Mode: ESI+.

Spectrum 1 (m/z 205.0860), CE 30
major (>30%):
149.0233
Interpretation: The ion is C12H13O3+. tR 9.8 min.
Candidates, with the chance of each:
- 0.11 Monobutyl phthalate, CCCCOC(=O)c1ccccc1C(=O)O as [M+H-H2O]+
- 0.04 4-acetyl-2-prop-2-enoxybenzaldehyde, C=CCOc1cc(C(C)=O)ccc1C=O as [M+H]+
- 0.85 none of these
Peak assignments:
- 149.0233 C8H5O3+ (loss of C4H8)

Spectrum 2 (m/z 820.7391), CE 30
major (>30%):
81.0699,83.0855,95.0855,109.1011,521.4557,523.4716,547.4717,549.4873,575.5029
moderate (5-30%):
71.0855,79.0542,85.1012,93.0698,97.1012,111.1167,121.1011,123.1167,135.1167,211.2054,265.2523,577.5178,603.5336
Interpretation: Level 3: TG 48:2 | C51H94O6 | [M+NH4]+. Sum composition; the individual chains are not resolved. tR 9.9 min.
Peak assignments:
- 71.0855 C5H11+
- 79.0542 C6H7+
- 81.0699 C6H9+
- 83.0855 C6H11+
- 85.1012 C6H13+
- 93.0698 C7H9+
- 95.0855 C7H11+
- 97.1012 C7H13+
- 109.1011 C8H13+
- 111.1167 C8H15+
- 121.1011 C9H13+
- 123.1167 C9H15+
- 135.1167 C10H15+
- 211.2054 C14H27O+
- 265.2523 C18H33O+
- 521.4557 C33H61O4+
- 523.4716 C33H63O4+
- 547.4717 C35H63O4+
- 549.4873 C35H65O4+
- 575.5029 C37H67O4+
- 577.5178 C37H69O4+
- 603.5336 C39H71O4+

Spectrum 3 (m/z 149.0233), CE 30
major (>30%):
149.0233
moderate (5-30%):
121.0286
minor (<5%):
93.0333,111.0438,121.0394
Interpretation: The ion is C8H5O3+. tR 9.9 min.
Peak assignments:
- 93.0333 C6H5O+ (loss of C2O2)
- 121.0286 C7H5O2+ (loss of CO)
- 149.0233 C8H5O3+ (precursor)

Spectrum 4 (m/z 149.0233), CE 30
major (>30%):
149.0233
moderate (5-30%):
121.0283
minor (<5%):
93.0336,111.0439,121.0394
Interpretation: The ion is C8H5O3+. tR 9.9 min.
Peak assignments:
- 93.0336 C6H5O+ (loss of C2O2)
- 121.0283 C7H5O2+ (loss of CO)
- 149.0233 C8H5O3+ (precursor)

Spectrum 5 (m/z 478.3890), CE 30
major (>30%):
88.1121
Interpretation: The ion is C29H52NO4+. Likely class: Steroids and steroid derivatives. tR 9.9 min.
Peak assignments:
- 88.1121 C5H14N+

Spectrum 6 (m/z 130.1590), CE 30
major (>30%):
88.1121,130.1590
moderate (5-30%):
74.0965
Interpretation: The ion is C8H20N+. Likely class: Organonitrogen compounds. tR 9.9 min.
Peak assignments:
- 74.0965 C4H12N+ (loss of C4H8)
- 88.1121 C5H14N+ (loss of C3H6)
- 130.1590 C8H20N+ (precursor)

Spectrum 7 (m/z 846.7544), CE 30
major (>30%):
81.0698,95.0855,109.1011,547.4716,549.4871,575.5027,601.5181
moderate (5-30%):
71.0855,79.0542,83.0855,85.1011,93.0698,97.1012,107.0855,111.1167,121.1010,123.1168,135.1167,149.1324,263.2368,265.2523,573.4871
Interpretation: Level 3: TG 50:3 | C53H96O6 | [M+NH4]+. Only the total of carbons and double bonds is known. tR 9.9 min.
Peak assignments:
- 71.0855 C5H11+
- 79.0542 C6H7+
- 81.0698 C6H9+
- 83.0855 C6H11+
- 85.1011 C6H13+
- 93.0698 C7H9+
- 95.0855 C7H11+
- 97.1012 C7H13+
- 107.0855 C8H11+
- 109.1011 C8H13+
- 111.1167 C8H15+
- 121.1010 C9H13+
- 123.1168 C9H15+
- 135.1167 C10H15+
- 149.1324 C11H17+
- 263.2368 C18H31O+
- 265.2523 C18H33O+
- 547.4716 C35H63O4+
- 549.4871 C35H65O4+
- 573.4871 C37H65O4+
- 575.5027 C37H67O4+
- 601.5181 C39H69O4+

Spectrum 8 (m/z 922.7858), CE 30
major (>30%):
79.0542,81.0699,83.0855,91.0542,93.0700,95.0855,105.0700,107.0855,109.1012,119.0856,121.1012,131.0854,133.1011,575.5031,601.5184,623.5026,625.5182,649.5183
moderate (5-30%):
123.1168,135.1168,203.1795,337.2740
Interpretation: Level 3: TG 56:7 | C59H100O6 | [M+NH4]+. tR 9.9 min.
Peak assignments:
- 79.0542 C6H7+
- 81.0699 C6H9+
- 83.0855 C6H11+
- 91.0542 C7H7+
- 93.0700 C7H9+
- 95.0855 C7H11+
- 105.0700 C8H9+
- 107.0855 C8H11+
- 109.1012 C8H13+
- 119.0856 C9H11+
- 121.1012 C9H13+
- 123.1168 C9H15+
- 131.0854 C10H11+
- 133.1011 C10H13+
- 135.1168 C10H15+
- 203.1795 C15H23+
- 337.2740 C21H37O3+
- 575.5031 C37H67O4+
- 601.5184 C39H69O4+
- 623.5026 C41H67O4+
- 625.5182 C41H69O4+
- 649.5183 C43H69O4+

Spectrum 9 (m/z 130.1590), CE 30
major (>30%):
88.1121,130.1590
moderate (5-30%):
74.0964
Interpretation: The ion is C8H20N+. Likely class: Organonitrogen compounds. tR 9.9 min.
Peak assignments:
- 74.0964 C4H12N+ (loss of C4H8)
- 88.1121 C5H14N+ (loss of C3H6)
- 130.1590 C8H20N+ (precursor)

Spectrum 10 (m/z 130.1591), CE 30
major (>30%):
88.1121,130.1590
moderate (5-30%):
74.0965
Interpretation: The ion is C8H20N+. Likely class: Organonitrogen compounds. tR 9.8 min.
Peak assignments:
- 74.0965 C4H12N+ (loss of C4H8)
- 88.1121 C5H14N+ (loss of C3H6)
- 130.1590 C8H20N+ (precursor)

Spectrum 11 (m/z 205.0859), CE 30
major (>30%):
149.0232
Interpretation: The ion is C12H13O3+. tR 9.8 min.
Peak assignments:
- 149.0232 C8H5O3+ (loss of C4H8)

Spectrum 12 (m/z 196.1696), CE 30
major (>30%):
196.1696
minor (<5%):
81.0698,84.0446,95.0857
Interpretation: The ion is C12H22NO+. tR 9.8 min.
Peak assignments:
- 81.0698 C6H9+
- 84.0446 C4H6NO+
- 95.0857 C7H11+
- 196.1696 C12H22NO+ (precursor)

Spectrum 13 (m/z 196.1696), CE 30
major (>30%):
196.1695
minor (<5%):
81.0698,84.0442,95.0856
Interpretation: The ion is C12H22NO+. tR 9.9 min.
Peak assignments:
- 81.0698 C6H9+
- 84.0442 C4H6NO+
- 95.0856 C7H11+
- 196.1695 C12H22NO+ (precursor)

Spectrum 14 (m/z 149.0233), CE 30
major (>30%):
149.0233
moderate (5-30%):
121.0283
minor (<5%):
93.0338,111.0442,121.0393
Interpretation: The ion is C8H5O3+. tR 9.8 min.
Peak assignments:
- 93.0338 C6H5O+ (loss of C2O2)
- 121.0283 C7H5O2+ (loss of CO)
- 149.0233 C8H5O3+ (precursor)

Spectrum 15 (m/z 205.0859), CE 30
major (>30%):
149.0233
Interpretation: The ion is C12H13O3+. tR 9.9 min.
Peak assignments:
- 149.0233 C8H5O3+ (loss of C4H8)

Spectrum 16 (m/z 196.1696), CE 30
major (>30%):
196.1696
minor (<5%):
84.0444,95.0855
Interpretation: The ion is C12H22NO+. tR 9.9 min.
Peak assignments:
- 84.0444 C4H6NO+
- 95.0855 C7H11+
- 196.1696 C12H22NO+ (precursor)

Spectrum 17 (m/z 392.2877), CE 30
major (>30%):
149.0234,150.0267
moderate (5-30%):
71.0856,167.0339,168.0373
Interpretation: No annotation. tR 9.8 min.

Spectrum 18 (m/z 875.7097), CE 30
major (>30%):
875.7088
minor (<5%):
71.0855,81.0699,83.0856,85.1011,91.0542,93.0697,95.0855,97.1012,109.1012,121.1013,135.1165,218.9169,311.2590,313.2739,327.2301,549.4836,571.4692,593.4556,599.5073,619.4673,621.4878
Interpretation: Best ion formula, uncertain: C55H96NaO6+. tR 9.8 min.
Peak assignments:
- 71.0855 C5H11+
- 81.0699 C6H9+
- 83.0856 C6H11+
- 85.1011 C6H13+
- 91.0542 C7H7+
- 93.0697 C7H9+
- 95.0855 C7H11+
- 97.1012 C7H13+
- 109.1012 C8H13+
- 121.1013 C9H13+
- 135.1165 C10H15+
- 313.2739 C19H37O3+
- 327.2301 C20H32NaO2+
- 549.4836 C33H66NaO4+
- 571.4692 C35H64NaO4+
- 621.4878 C41H65O4+
- 875.7088 C55H96NaO6+ (precursor)

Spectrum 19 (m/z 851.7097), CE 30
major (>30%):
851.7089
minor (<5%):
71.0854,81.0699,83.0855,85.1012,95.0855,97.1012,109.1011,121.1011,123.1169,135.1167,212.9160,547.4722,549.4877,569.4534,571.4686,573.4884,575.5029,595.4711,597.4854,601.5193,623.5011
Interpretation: C53H96NaO6+; most likely C53H96O6 as [M+Na]+. No structure assigned. tR 9.9 min.
Peak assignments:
- 71.0854 C5H11+
- 81.0699 C6H9+
- 83.0855 C6H11+
- 85.1012 C6H13+
- 95.0855 C7H11+
- 97.1012 C7H13+
- 109.1011 C8H13+
- 121.1011 C9H13+
- 123.1169 C9H15+
- 135.1167 C10H15+
- 547.4722 C35H63O4+
- 549.4877 C35H65O4+
- 569.4534 C35H62NaO4+
- 571.4686 C35H64NaO4+
- 573.4884 C37H65O4+
- 575.5029 C37H67O4+
- 595.4711 C37H64NaO4+
- 597.4854 C37H66NaO4+
- 601.5193 C39H69O4+
- 623.5011 C39H68NaO4+
- 851.7089 C53H96NaO6+ (precursor)

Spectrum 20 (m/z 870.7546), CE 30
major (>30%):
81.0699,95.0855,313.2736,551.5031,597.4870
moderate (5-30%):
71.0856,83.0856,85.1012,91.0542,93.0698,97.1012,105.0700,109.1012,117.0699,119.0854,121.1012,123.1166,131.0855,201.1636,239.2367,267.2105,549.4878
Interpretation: Level 3: TG 52:5 | C55H96O6 | [M+NH4]+. tR 9.9 min.
Peak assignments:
- 71.0856 C5H11+
- 81.0699 C6H9+
- 83.0856 C6H11+
- 85.1012 C6H13+
- 91.0542 C7H7+
- 93.0698 C7H9+
- 95.0855 C7H11+
- 97.1012 C7H13+
- 105.0700 C8H9+
- 109.1012 C8H13+
- 117.0699 C9H9+
- 119.0854 C9H11+
- 121.1012 C9H13+
- 123.1166 C9H15+
- 131.0855 C10H11+
- 201.1636 C15H21+
- 239.2367 C16H31O+
- 267.2105 C20H27+
- 313.2736 C19H37O3+
- 549.4878 C35H65O4+
- 551.5031 C35H67O4+
- 597.4870 C39H65O4+

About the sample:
Sample origin: Homo sapiens
Acquired on: Thermo Q Exactive HF hybrid Orbitrap
Sample metadata: time: 6 days; method: reversed phase C18, positive mode; treatment: fatty acid supplementation; mass range: lowmz; genotype: HADHA knockout; material: iPSC-derived cardiomyocytes
Data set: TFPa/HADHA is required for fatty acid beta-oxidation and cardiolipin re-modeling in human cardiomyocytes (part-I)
